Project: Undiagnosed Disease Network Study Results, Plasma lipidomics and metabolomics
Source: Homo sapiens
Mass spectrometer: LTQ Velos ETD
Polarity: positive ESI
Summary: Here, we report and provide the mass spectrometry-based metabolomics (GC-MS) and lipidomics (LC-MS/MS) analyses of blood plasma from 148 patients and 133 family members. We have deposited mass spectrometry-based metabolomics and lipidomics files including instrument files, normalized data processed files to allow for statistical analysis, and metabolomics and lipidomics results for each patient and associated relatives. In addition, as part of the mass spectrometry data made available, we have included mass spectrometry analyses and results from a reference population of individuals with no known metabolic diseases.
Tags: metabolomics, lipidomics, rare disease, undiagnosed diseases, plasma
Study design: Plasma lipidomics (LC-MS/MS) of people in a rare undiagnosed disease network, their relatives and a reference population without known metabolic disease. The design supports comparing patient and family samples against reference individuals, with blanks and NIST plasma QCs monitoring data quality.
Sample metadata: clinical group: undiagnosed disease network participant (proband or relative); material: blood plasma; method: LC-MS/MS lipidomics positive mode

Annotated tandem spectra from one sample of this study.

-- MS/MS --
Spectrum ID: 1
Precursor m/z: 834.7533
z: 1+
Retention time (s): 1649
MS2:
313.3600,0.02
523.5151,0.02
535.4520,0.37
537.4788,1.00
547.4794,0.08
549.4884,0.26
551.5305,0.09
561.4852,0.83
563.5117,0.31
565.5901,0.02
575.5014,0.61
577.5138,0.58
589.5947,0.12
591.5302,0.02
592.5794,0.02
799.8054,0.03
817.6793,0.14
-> Lipid: TG 49:2 (C52H96O6, [M+NH4]+).
Fragment ions: 575.5014: C37H67O4+; 561.4852: C36H65O4+; 549.4884: C35H65O4+

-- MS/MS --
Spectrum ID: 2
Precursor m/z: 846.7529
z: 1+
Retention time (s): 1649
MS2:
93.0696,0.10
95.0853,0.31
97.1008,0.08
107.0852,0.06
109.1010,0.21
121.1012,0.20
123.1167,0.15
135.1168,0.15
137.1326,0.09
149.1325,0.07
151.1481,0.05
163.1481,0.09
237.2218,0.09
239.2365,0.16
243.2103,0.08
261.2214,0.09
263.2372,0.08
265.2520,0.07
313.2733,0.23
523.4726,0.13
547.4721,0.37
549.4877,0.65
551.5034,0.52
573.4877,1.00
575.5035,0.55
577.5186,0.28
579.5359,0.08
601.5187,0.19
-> Level 3: TG 50:3 | C53H96O6 | [M+NH4]+. Sum composition; the individual chains are not resolved.
Fragment ions: 601.5187: C39H69O4+; 579.5359: C37H71O4+; 577.5186: C37H69O4+; 575.5035: C37H67O4+; 573.4877: C37H65O4+; 551.5034: C35H67O4+; 549.4877: C35H65O4+; 547.4721: C35H63O4+; 523.4726: C33H63O4+; 313.2733: C19H37O3+; 265.2520: C18H33O+; 263.2372: C18H31O+; 261.2214: C18H29O+; 243.2103: C18H27+; 239.2365: C16H31O+; 237.2218: C16H29O+; 163.1481: C12H19+; 151.1481: C11H19+; 149.1325: C11H17+; 137.1326: C10H17+; 135.1168: C10H15+; 123.1167: C9H15+; 121.1012: C9H13+; 109.1010: C8H13+; 107.0852: C8H11+; 97.1008: C7H13+; 95.0853: C7H11+; 93.0696: C7H9+

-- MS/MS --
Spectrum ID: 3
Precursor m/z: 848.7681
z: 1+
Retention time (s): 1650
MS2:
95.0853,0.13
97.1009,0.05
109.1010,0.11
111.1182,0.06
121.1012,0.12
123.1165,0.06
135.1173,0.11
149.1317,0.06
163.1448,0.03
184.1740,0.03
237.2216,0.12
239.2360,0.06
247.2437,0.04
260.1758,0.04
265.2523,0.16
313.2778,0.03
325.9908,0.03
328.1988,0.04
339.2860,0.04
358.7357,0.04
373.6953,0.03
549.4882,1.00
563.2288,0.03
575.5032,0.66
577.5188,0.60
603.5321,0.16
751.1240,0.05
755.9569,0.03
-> Lipid: TG 50:2 (C53H98O6, [M+NH4]+).
Fragment ions: 603.5321: C39H71O4+; 577.5188: C37H69O4+; 575.5032: C37H67O4+; 549.4882: C35H65O4+; 265.2523: C18H33O+; 239.2360: C16H31O+; 237.2216: C16H29O+; 149.1317: C11H17+; 135.1173: C10H15+; 123.1165: C9H15+; 121.1012: C9H13+; 109.1010: C8H13+; 97.1009: C7H13+; 95.0853: C7H11+

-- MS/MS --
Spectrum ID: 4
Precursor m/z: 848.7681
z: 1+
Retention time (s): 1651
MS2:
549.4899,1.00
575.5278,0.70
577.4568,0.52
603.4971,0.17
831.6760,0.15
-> The ion is C53H102NO6+.
Fragment ions: 575.5278: C37H69NO3+•; 549.4899: C35H65O4+

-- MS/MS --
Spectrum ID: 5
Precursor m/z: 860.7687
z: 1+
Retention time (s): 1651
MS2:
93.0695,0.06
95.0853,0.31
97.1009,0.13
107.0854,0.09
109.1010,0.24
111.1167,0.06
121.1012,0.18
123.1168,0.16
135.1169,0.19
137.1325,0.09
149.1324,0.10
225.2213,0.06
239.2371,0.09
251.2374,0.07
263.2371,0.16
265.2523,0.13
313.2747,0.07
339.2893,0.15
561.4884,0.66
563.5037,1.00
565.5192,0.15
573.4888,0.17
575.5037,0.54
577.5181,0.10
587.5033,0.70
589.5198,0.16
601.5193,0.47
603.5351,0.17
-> [M+NH4]+ of TG 51:3, C54H98O6 (rule-based lipid annotation).
Fragment ions: 603.5351: C39H71O4+; 601.5193: C39H69O4+; 589.5198: C38H69O4+; 587.5033: C38H67O4+; 577.5181: C37H69O4+; 575.5037: C37H67O4+; 573.4888: C37H65O4+; 565.5192: C36H69O4+; 563.5037: C36H67O4+; 561.4884: C36H65O4+; 339.2893: C21H39O3+; 313.2747: C19H37O3+; 265.2523: C18H33O+; 263.2371: C18H31O+; 251.2374: C17H31O+; 239.2371: C16H31O+; 225.2213: C15H29O+; 149.1324: C11H17+; 137.1325: C10H17+; 135.1169: C10H15+; 123.1168: C9H15+; 121.1012: C9H13+; 111.1167: C8H15+; 109.1010: C8H13+; 107.0854: C8H11+; 97.1009: C7H13+; 95.0853: C7H11+; 93.0695: C7H9+
